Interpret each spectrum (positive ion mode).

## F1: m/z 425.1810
173.0961:357[C12H13O+] 189.0903:254[C12H13O2+] 203.1074:279[C13H15O2+] 213.0928:327 215.1068:286[C14H15O2+] 227.1068:412[C15H15O2+] 231.1019:366[C14H15O3+] 241.1236:288 245.1173:335[C15H17O3+] 255.1010:311 255.1396:274 259.1334:263[C16H19O3+] 269.1176:341 273.1125:393[C16H17O4+] 287.1282:453[C17H19O4+] 287.1643:296[C18H23O3+] 297.1122:312[C18H17O4+] 297.1484:271[C19H21O3+] 301.1076:252 301.1440:307[C18H21O4+] 315.1230:455[C18H19O5+] 315.1588:280[C19H23O4+] 329.1750:340[C20H25O4+ (CH4O5 lost)] 333.1330:324[C18H21O6+ (C3H8O3 lost)] 347.1492:369[C19H23O6+ (C2H6O3 lost)] 375.1415:281 393.1544:432[C20H25O8+ (CH4O lost)] 425.1827:999[C21H29O9+ (precursor)]
-> Ion formula C21H29O9+; adduct and structure open. RT = 8.1 min

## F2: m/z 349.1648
119.0858:303[C9H11+] 157.1013:440[C12H13+] 159.0806:299[C11H11O+] 159.1171:304[C12H15+] 171.1170:319[C13H15+] 173.0961:400[C12H13O+] 183.1170:342[C14H15+] 187.1111:446[C13H15O+] 197.1330:339[C15H17+] 201.0914:300[C13H13O2+] 201.1271:357[C14H17O+] 211.1118:429[C15H15O+] 215.1073:460[C14H15O2+] 225.1277:411[C16H17O+] 229.1223:653[C15H17O2+] 243.1382:681[C16H19O2+] 257.1171:444[C16H17O3+ (C3H8O3 lost)] 257.1539:371[C17H21O2+ (C2H4O4 lost)] 271.1332:999[C17H19O3+ (C2H6O3 lost)] 271.1693:447[C18H23O2+ (CH2O4 lost)] 285.1488:385[C18H21O3+ (CH2O2 + H2O lost)] 289.1437:509[C17H21O4+ (C2H4O2 lost)] 299.1283:363[C18H19O4+ (CH6O2 lost)] 303.1591:339[C18H23O4+ (CH2O2 lost)] 317.1394:477[C18H21O5+ (CH4O lost)] 331.1544:502[C19H23O5+ (H2O lost)] 331.1907:526 349.1643:893[C19H25O6+ (precursor)]
-> Ion formula C19H25O6+; adduct and structure open. RT = 8.1 min

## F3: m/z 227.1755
83.0857:43[C6H11+] 100.1121:999[C6H14N+] 209.1651:314[C12H21N2O+ (H2O lost)] 227.1757:390[C12H23N2O2+ (precursor)]
-> Ion formula C12H23N2O2+; adduct and structure open. RT = 8.1 min

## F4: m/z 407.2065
149.0962:484[C10H13O+] 159.0806:480[C11H11O+] 199.1112:500[C14H15O+] 213.0917:482[C14H13O2+] 213.1275:513[C15H17O+] 223.1120:463[C16H15O+] 227.1063:754[C15H15O2+] 241.1228:852[C16H17O2+] 255.1384:599[C17H19O2+] 269.1180:804 269.1521:696 283.1332:622 287.1286:560[C17H19O4+] 287.1643:541[C18H23O3+] 297.1124:768 297.1483:618[C19H21O3+] 301.1435:644[C18H21O4+] 311.1271:581[C19H19O4+ (C3H12O3 lost)] 311.1651:529[C20H23O3+ (C2H8O4 lost)] 315.1222:720 315.1595:833[C19H23O4+ (C3H8O3 lost)] 329.1384:636[C19H21O5+ (C3H10O2 lost)] 329.1751:999[C20H25O4+ (C2H6O3 lost)] 343.1910:510[C21H27O4+ (CH2O2 + H2O lost)] 357.1324:489 357.1706:624[C21H25O5+ (CH6O2 lost)] 389.1994:483 407.2090:523[C22H31O7+ (precursor)]
-> C22H31O7+; most likely C22H30O7 as [M+H]+. No structure assigned. RT = 8.1 min

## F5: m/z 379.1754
157.1016:283[C12H13+] 159.0805:287[C11H11O+] 171.1167:295[C13H15+] 173.0961:298[C12H13O+] 187.1111:293[C13H15O+] 199.1120:432[C14H15O+] 213.0925:286 213.1277:369[C15H17O+] 217.1229:321[C14H17O2+] 227.1073:434[C15H15O2+] 227.1424:280[C16H19O+] 241.1231:646[C16H17O2+] 245.1170:354[C15H17O3+] 255.1385:390[C17H19O2+] 259.1332:592[C16H19O3+] 273.1490:304[C17H21O3+] 283.1334:319[C18H19O3+ (C2H8O4 lost)] 283.1698:353[C19H23O2+ (CH4O5 lost)] 287.1283:532[C17H19O4+ (C3H8O3 lost)] 301.1435:674[C18H21O4+ (C2H6O3 lost)] 301.1803:392[C19H25O3+ (CH2O4 lost)] 315.1594:306[C19H23O4+ (CH2O2 + H2O lost)] 319.1544:532[C18H23O5+ (C2H4O2 lost)] 329.1383:390[C19H21O5+ (CH6O2 lost)] 329.1757:325 347.1493:455[C19H23O6+ (CH4O lost)] 361.1652:346[C20H25O6+ (H2O lost)] 379.1740:999[C20H27O7+ (precursor)]
-> C20H27O7+; most likely C20H26O7 as [M+H]+. No structure assigned. RT = 8.2 min

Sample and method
Source given for the study: environmental samples
MS platform: Q Exactive
Extract: solid phase extraction (PPL), methanol
Material: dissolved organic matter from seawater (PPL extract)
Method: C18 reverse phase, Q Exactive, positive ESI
Data set: Lab ETNP 2017 and 2018
